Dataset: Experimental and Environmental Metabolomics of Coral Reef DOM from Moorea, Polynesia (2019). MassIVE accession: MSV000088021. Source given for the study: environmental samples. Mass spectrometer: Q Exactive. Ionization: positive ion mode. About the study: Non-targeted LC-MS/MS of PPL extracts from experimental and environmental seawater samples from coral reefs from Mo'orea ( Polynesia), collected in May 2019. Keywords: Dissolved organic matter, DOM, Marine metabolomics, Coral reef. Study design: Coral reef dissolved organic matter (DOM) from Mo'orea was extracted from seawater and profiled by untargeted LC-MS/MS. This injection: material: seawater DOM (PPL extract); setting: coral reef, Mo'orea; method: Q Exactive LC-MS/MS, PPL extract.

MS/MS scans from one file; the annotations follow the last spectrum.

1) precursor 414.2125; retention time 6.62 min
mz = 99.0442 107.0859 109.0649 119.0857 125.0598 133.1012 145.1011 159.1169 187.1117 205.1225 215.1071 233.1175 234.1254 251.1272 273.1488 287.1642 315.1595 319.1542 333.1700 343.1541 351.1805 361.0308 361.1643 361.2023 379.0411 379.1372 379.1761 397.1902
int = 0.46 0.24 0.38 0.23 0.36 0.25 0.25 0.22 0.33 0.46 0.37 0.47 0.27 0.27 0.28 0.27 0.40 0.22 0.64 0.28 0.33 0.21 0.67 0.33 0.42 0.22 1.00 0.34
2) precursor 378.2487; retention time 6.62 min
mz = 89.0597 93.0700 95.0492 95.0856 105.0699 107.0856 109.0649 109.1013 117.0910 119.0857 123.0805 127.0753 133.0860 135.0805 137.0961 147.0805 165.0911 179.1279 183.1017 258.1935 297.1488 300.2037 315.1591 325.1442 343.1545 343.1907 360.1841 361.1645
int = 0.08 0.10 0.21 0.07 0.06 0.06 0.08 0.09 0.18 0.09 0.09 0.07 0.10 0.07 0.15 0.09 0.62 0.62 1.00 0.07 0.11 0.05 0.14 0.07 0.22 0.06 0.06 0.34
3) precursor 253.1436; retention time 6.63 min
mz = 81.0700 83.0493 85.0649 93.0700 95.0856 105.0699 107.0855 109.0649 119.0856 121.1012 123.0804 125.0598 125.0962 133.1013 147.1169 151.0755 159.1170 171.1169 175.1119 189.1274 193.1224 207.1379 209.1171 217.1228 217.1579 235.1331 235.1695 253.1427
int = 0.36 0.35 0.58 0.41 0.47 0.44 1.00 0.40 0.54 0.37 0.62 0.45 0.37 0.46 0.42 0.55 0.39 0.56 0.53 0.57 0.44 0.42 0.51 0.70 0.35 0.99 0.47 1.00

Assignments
1 (414.2125): Likely formula C20H28O8 ([M+NH4]+, ion C20H32NO8+).
Peak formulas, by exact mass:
- 379.1761 C20H27O7+ (H2O + NH3 lost)
- 361.1643 C20H25O6+ (2 H2O + NH3 lost)
- 351.1805 C19H27O6+ (CH5NO2 lost)
- 343.1541 C20H23O5+ (H9NO3 lost)
- 333.1700 C19H25O5+ (CH7NO3 lost)
- 319.1542 C18H23O5+ (C2H9NO3 lost)
- 315.1595 C19H23O4+ (CH9NO4 lost)
- 287.1642 C18H23O3+
- 273.1488 C17H21O3+
- 251.1272 C14H19O4+
- 234.1254 C14H18O3+•
- 233.1175 C14H17O3+
- 215.1071 C14H15O2+
- 205.1225 C13H17O2+
- 187.1117 C13H15O+
- 159.1169 C12H15+
- 145.1011 C11H13+
- 133.1012 C10H13+
- 125.0598 C7H9O2+
- 119.0857 C9H11+
- 109.0649 C7H9O+
- 107.0859 C8H11+
- 99.0442 C5H7O2+
2 (378.2487): Likely formula C18H32O7 ([M+NH4]+, ion C18H36NO7+).
Peak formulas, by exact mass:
- 183.1017 C10H15O3+
- 179.1279 C8H19O4+
- 165.0911 C10H13O2+
- 147.0805 C10H11O+
- 137.0961 C9H13O+
- 135.0805 C9H11O+
- 133.0860 C6H13O3+
- 127.0753 C7H11O2+
- 123.0805 C8H11O+
- 119.0857 C9H11+
- 117.0910 C6H13O2+
- 109.1013 C8H13+
- 109.0649 C7H9O+
- 107.0856 C8H11+
- 105.0699 C8H9+
- 95.0856 C7H11+
- 95.0492 C6H7O+
- 93.0700 C7H9+
- 89.0597 C4H9O2+
3 (253.1436): Composition C14H21O4+; not identified further. Confidence 1.00.
Peak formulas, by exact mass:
- 253.1427 C14H21O4+ precursor
- 235.1331 C14H19O3+ (H2O lost)
- 217.1228 C14H17O2+ (2 H2O lost)
- 209.1171 C12H17O3+ (C2H4O lost)
- 207.1379 C13H19O2+ (CH2O2 lost)
- 193.1224 C12H17O2+ (C2H4O2 lost)
- 189.1274 C13H17O+ (CH2O2 + H2O lost)
- 175.1119 C12H15O+ (C2H6O3 lost)
- 171.1169 C13H15+ (CH6O4 lost)
- 159.1170 C12H15+ (C2H6O4 lost)
- 151.0755 C9H11O2+
- 147.1169 C11H15+
- 133.1013 C10H13+
- 125.0962 C8H13O+
- 125.0598 C7H9O2+
- 123.0804 C8H11O+
- 121.1012 C9H13+
- 119.0856 C9H11+
- 109.0649 C7H9O+
- 107.0855 C8H11+
- 105.0699 C8H9+
- 95.0856 C7H11+
- 93.0700 C7H9+
- 85.0649 C5H9O+
- 83.0493 C5H7O+
- 81.0700 C6H9+
